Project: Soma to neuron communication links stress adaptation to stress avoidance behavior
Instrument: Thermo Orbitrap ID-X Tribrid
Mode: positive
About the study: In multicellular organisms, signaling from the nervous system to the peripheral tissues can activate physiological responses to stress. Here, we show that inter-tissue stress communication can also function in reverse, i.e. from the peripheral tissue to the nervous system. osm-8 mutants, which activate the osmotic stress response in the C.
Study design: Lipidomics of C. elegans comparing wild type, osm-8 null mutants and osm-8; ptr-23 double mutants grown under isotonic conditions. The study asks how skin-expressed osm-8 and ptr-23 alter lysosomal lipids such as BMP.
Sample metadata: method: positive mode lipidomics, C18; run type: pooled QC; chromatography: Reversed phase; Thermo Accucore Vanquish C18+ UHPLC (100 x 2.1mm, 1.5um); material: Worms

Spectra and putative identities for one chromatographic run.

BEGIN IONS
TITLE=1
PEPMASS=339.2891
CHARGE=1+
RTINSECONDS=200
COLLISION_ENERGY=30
64.960 17
95.085 35 C7H11+
97.101 25 C7H13+
100.971 17
101.027 17
109.101 39 C8H13+
123.116 25 C9H15+
135.117 24 C10H15+
273.333 19
339.287 100 precursor
END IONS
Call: Composition C21H39O3+; not identified further. May be an in-source fragment.

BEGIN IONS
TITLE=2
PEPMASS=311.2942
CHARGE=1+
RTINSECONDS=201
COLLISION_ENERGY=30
69.070 57 C5H9+
83.085 50 C6H11+
109.101 100 C8H13+
151.148 53 C11H19+
END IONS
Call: Composition C20H39O2+; not identified further.

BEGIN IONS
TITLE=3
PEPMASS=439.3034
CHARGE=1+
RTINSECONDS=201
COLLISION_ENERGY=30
57.070 5 C4H9+
59.060 7
89.060 10
100.977 5
109.101 9 C8H13+
116.096 4
133.087 6
379.282 36 C21H40NaO4+
439.303 100 precursor
END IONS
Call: C23H44NaO6+; most likely C23H44O6 as [M+Na]+. No structure assigned.

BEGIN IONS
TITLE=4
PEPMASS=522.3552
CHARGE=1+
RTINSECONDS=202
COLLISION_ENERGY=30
86.096 5 C5H12N+
104.107 69 C5H14NO+
184.073 100 C5H15NO4P+
504.344 9 C26H51NO6P+
522.355 24 precursor
END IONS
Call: lysophosphatidylcholine; LPC 18:1; C26H52NO7P; [M+H]+. Double-bond position and branching are not determined.

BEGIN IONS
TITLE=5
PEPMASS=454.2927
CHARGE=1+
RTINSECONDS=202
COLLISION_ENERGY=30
62.060 8 C2H8NO+
88.112 11 C5H14N+
95.086 6 C7H11+
155.010 9 C3H8O5P+
161.861 6
184.073 7 C5H15NO4P+
282.279 8 C18H36NO+
313.273 100 C19H37O3+
END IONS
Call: Composition C21H45NO7P+; not identified further.

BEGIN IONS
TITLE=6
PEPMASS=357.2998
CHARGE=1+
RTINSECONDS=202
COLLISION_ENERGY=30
81.070 59 C6H9+
83.085 58 C6H11+
88.112 39
95.085 62 C7H11+
109.101 48 C8H13+
121.101 71 C9H13+
135.117 88 C10H15+
247.242 100 C18H31+
265.253 95 C18H33O+
339.289 69 C21H39O3+
END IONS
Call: C21H41O4+; most likely C21H40O4 as [M+H]+. No structure assigned.

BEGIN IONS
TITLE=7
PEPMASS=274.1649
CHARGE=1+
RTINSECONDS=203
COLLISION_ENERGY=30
73.936 55
101.059 66 C5H9O2+
111.080 53 C7H11O+
113.060 88 C6H9O2+
193.121 74 C12H17O2+
211.132 93 C12H19O3+
221.118 82
226.052 53
239.127 100 C13H19O4+
END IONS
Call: C13H24NO5+; most likely C13H20O5 as [M+NH4]+. No structure assigned.

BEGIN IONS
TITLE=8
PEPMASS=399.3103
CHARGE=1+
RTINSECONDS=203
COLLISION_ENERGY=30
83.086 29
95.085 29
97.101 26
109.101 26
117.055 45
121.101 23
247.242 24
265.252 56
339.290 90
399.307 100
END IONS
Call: Unassigned.

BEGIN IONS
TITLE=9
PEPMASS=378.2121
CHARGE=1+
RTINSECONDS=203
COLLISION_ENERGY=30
55.054 45 C4H7+
57.034 81 C3H5O+
59.049 59 C3H7O+
75.989 40
87.045 42 C4H7O2+
89.059 59 C4H9O2+
97.065 68 C6H9O+
99.044 100 C5H7O2+
113.060 44 C6H9O2+
123.080 68 C8H11O+
END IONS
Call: Composition C17H32NO8+; not identified further.

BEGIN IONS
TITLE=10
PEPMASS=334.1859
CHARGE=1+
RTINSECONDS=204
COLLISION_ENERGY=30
71.086 54 C5H11+
73.065 32 C4H9O+
85.101 37 C6H13+
89.060 33 C4H9O2+
97.065 100 C6H9O+
101.060 50 C5H9O2+
111.080 49 C7H11O+
113.059 54 C6H9O2+
115.076 49 C6H11O2+
131.070 50 C6H11O3+
END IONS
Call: Composition C15H28NO7+; not identified further.

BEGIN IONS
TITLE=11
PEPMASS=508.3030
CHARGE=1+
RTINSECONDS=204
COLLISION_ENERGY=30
72.081 30 C4H10N+
88.112 4 C5H14N+
95.085 5 C7H11+
97.101 5 C7H13+
184.073 5 C5H15NO4P+
339.289 13 C21H39O3+
367.284 100 C22H39O4+
368.289 5
END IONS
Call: Composition C24H47NO8P+; not identified further.

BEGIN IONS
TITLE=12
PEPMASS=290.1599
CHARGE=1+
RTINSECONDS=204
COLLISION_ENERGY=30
101.060 30 C5H9O2+
127.076 44 C7H11O2+
167.108 32
169.086 100 C9H13O3+
201.062 23 C8H11NO5+•
227.128 28 C12H19O4+
END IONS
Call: Composition C13H24NO6+; not identified further.

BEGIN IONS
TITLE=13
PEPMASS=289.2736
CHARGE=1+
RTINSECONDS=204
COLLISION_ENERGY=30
57.070 100 C4H9+
71.085 98 C5H11+
85.101 56 C6H13+
107.070 36 C4H11O3+
169.086 60
227.127 31
END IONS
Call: C17H37O3+; most likely C17H36O3 as [M+H]+. No structure assigned.
Candidates for C17H36O3 [M+H]+, with the chance of each: 2-(2-tridecoxyethoxy)ethanol, CCCCCCCCCCCCCOCCOCCO, p=27%; none of these, p=73%

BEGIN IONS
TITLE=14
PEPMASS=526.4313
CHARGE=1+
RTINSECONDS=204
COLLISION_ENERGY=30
88.112 19
89.059 76
98.132 11
133.086 100
177.112 24
327.202 27 C14H31O8+
END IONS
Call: C27H60NO8+; most likely C27H56O8 as [M+NH4]+. No structure assigned.
Candidates for C27H56O8 [M+NH4]+, with the chance of each: CCCCCCCCCCCCCOCCOCCOCCOCCOCCOCCOCCO, p=19%; CCCCCCCCCCCC(C)OCCOCCOCCOCCOCCOCCOCCO (in silico), p=10%; none of these, p=71%

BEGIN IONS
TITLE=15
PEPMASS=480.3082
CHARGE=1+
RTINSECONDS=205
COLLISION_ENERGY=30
62.060 14 C2H8NO+
155.010 5 C3H8O5P+
308.295 9 C20H38NO+
339.289 100 C21H39O3+
340.293 6
END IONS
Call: Level 3: LPE 18:1 | C23H46NO7P | [M+H]+.

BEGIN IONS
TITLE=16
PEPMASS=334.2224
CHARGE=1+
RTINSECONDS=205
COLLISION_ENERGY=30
70.953 27
97.065 87 C6H9O+
99.044 52 C5H7O2+
101.060 62 C5H9O2+
111.044 36 C6H7O2+
113.060 100 C6H9O2+
123.080 27 C8H11O+
131.070 58 C6H11O3+
END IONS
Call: Composition C16H32NO6+; not identified further.

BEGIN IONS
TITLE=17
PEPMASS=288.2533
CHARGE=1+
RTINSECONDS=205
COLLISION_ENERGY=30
76.067 11
85.101 11 C6H13+
88.075 31 C4H10NO+
97.065 12 C6H9O+
106.086 100 C4H12NO2+
113.060 12 C6H9O2+
227.202 19
275.293 12
END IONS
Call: [M+H]+ of C16H33NO3: Lauryl diethanolamide, CCCCCCCCCCCC(=O)N(CCO)CCO, or an isomer much like it.
Candidates for C16H33NO3 [M+H]+, with the chance of each: Lauryl diethanolamide, CCCCCCCCCCCC(=O)N(CCO)CCO, p=15%; none of these, p=85%

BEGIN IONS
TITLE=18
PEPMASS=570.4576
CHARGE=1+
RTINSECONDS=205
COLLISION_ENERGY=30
89.059 65 C4H9O2+
133.086 100 C6H13O3+
177.112 21 C8H17O4+
371.229 27
END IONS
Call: C29H64NO9+; most likely C29H60O9 as [M+NH4]+. No structure assigned. Likely class: Organooxygen compounds.
Candidates for C29H60O9 [M+NH4]+, with the chance of each: CCCCCCCCCCCC(C)OCCOCCOCCOCCOCCOCCOCCOCCO, p=26%; CCCCCCCCCCCCCOCCOCCOCCOCCOCCOCCOCCOCCO, p=14%; CCCCCCCCCCC(CC)OCCOCCOCCOCCOCCOCCOCCOCCO (in silico), p=4%; CCCCCCC(CCCCCC)OCCOCCOCCOCCOCCOCCOCCOCCO (in silico), p=3%; none of these, p=53%

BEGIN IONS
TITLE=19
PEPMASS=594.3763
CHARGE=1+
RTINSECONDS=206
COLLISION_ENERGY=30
121.875 4
145.033 5
165.987 5
184.073 100 C5H15NO4P+
186.890 6
283.156 4
335.843 5
339.288 7 C21H39O3+
453.323 8
594.374 8 precursor
END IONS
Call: Composition C29H57NO9P+; not identified further.

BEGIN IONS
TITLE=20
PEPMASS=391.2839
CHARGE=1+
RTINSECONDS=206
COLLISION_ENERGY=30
97.065 11 C6H9O+
101.060 10 C5H9O2+
115.076 10 C6H11O2+
121.101 9 C9H13+
149.023 100 C8H5O3+
203.053 9
END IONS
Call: Composition C24H39O4+; not identified further. Likely class: Benzene and substituted derivatives.

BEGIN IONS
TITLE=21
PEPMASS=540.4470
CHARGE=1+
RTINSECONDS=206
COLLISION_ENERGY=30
88.112 34
89.060 82
133.086 100
177.112 29
216.123 28 C10H18NO4+
224.903 21
END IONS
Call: Composition C28H62NO8+; not identified further. Likely class: Organooxygen compounds.

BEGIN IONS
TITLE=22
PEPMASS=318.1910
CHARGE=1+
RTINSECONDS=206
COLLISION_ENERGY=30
97.065 76 C6H9O+
99.044 100 C5H7O2+
101.060 69 C5H9O2+
109.064 25 C7H9O+
113.059 51 C6H9O2+
115.075 67 C6H11O2+
123.079 35 C8H11O+
137.096 27 C9H13O+
157.086 48 C8H13O3+
172.149 25
END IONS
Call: C15H28NO6+; most likely C15H24O6 as [M+NH4]+. No structure assigned.

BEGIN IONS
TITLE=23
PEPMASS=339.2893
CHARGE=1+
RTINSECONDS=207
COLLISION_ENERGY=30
57.033 18 C3H5O+
69.070 25 C5H9+
83.086 38 C6H11+
95.086 28 C7H11+
97.101 22 C7H13+
109.101 27 C8H13+
121.101 27 C9H13+
123.117 19 C9H15+
149.132 19 C11H17+
339.290 100 precursor
END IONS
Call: Composition C21H39O3+; not identified further. Likely class: Glycerolipids. May be an in-source fragment.

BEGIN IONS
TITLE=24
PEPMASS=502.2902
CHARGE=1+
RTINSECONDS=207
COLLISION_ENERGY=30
88.112 10
119.957 4
120.966 5
195.004 9
339.291 11
441.237 15 C21H39NaO6P+
459.248 100 C21H41NaO7P+
460.252 7
502.289 10 precursor
END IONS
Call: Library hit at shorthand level: LPE 18:1 | C23H46NO7P | [M+Na]+.

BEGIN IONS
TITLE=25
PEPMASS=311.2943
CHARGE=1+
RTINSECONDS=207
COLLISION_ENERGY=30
69.070 68 C5H9+
95.086 55 C7H11+
109.101 100 C8H13+
111.117 64 C8H15+
123.117 79 C9H15+
137.133 73 C10H17+
151.149 79 C11H19+
END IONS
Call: Composition C20H39O2+; not identified further.

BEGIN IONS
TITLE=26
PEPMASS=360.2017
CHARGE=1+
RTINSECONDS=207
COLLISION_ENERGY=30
69.070 43 C5H9+
88.112 100 C5H14N+
99.043 42
123.080 33 C8H11O+
297.807 40
END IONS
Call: Composition C17H30NO7+; not identified further. This ion alone may not settle the call.

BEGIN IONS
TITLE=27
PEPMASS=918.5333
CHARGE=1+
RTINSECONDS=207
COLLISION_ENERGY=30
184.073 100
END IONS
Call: Unassigned.

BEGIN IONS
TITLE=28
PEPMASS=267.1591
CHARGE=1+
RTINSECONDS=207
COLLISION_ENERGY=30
95.085 86 C7H11+
109.101 67 C8H13+
123.118 56
169.085 100 C9H13O3+
173.976 52
END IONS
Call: Composition C15H23O4+; not identified further.

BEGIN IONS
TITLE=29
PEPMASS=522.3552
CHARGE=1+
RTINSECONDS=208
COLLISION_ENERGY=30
86.096 6 C5H12N+
88.112 5 C5H14N+
104.107 65 C5H14NO+
184.073 100 C5H15NO4P+
504.347 9
522.354 26 precursor
END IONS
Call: [M+H]+ of LPC 18:1, C26H52NO7P (rule-based lipid annotation).

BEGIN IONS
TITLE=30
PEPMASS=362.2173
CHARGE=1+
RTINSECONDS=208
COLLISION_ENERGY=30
57.034 34 C3H5O+
97.065 41 C6H9O+
99.044 100 C5H7O2+
101.060 50 C5H9O2+
113.060 64 C6H9O2+
123.080 35 C8H11O+
140.903 36
END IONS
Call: Composition C17H32NO7+; not identified further.
Candidates for C17H28O7 [M+NH4]+, with the chance of each: [6-oxo-6-(2-prop-2-enoyloxyethoxy)hexyl] 6-hydroxyhexanoate, C=CC(=O)OCCOC(=O)CCCCCOC(=O)CCCCCO, p=11%; C=CC(=O)OCCCOC(C1COC(C)(C)O1)C1COC(C)(C)O1, p=4%; none of these, p=85%

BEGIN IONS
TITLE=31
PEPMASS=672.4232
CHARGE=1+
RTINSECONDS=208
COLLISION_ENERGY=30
184.073 100 C5H15NO4P+
672.422 6 precursor
END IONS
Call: Composition C35H63NO9P+; not identified further. Likely class: Glycerophospholipids.

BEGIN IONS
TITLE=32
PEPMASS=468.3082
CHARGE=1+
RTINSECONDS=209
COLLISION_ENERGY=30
57.070 4 C4H9+
89.060 5 C4H9O2+
109.101 4 C8H13+
123.117 4 C9H15+
327.289 100 C20H39O3+
328.293 8
END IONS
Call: Fragments are those of a lysophosphatidylethanolamine. Mass fits LPE 17:0, C22H46NO7P, as [M+H]+.

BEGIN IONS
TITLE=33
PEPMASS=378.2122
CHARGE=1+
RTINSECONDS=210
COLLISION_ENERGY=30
57.033 49 C3H5O+
71.049 44 C4H7O+
74.096 46
87.043 38 C4H7O2+
97.065 97 C6H9O+
99.044 100 C5H7O2+
111.080 39 C7H11O+
113.059 66 C6H9O2+
123.081 46 C8H11O+
285.186 39
END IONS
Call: Composition C17H32NO8+; not identified further.

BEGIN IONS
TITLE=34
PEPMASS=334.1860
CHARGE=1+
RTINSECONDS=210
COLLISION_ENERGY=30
57.070 59 C4H9+
59.049 57 C3H7O+
71.085 66 C5H11+
85.101 60 C6H13+
89.060 42 C4H9O2+
97.065 95 C6H9O+
101.060 57 C5H9O2+
111.080 44 C7H11O+
113.060 100 C6H9O2+
131.070 42 C6H11O3+
END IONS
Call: Composition C15H28NO7+; not identified further.

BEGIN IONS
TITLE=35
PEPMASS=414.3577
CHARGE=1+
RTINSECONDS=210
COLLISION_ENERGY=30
60.081 9 C3H10N+
85.028 82 C4H5O2+
88.112 11 C5H14N+
119.086 23 C9H11+
120.131 7
184.915 6
191.231 7
355.286 15
402.490 7
414.358 100 precursor
END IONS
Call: Composition C24H48NO4+; not identified further.

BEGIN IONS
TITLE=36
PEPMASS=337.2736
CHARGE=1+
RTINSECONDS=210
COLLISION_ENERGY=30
69.070 73 C5H9+
95.085 80 C7H11+
109.101 64 C8H13+
121.101 70 C9H13+
123.117 99 C9H15+
137.132 100 C10H17+
139.112 97 C9H15O+
151.148 65 C11H19+
233.981 68
END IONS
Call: Composition C21H37O3+; not identified further. May be an in-source fragment.

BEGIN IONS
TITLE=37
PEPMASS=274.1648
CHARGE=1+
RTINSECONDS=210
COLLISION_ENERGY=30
64.957 53
111.044 57 C6H7O2+
111.080 99 C7H11O+
113.060 72 C6H9O2+
193.123 87 C12H17O2+
211.132 76 C12H19O3+
221.116 57 C13H17O3+
239.127 100 C13H19O4+
END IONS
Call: C13H24NO5+; most likely C13H20O5 as [M+NH4]+. No structure assigned.
Candidates for C13H20O5 [M+NH4]+, with the chance of each: CC1CC(C)(C2OC(=O)C(C)C(O)C2C)OC1=O, p=19%; CC(=O)C1(C)CC2(O)CC(C)(C(C)=O)OC2(C)O1, p=8%; none of these, p=73%

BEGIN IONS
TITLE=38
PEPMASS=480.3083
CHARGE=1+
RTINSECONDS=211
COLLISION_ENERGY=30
62.060 10 C2H8NO+
88.112 5 C5H14N+
95.085 5 C7H11+
104.107 4
155.011 5 C3H8O5P+
265.252 4 C18H33O+
308.295 7 C20H38NO+
339.289 100 C21H39O3+
340.292 6
END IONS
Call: Lipid: LPE 18:1 (C23H46NO7P, [M+H]+). Double-bond position and branching are not determined.
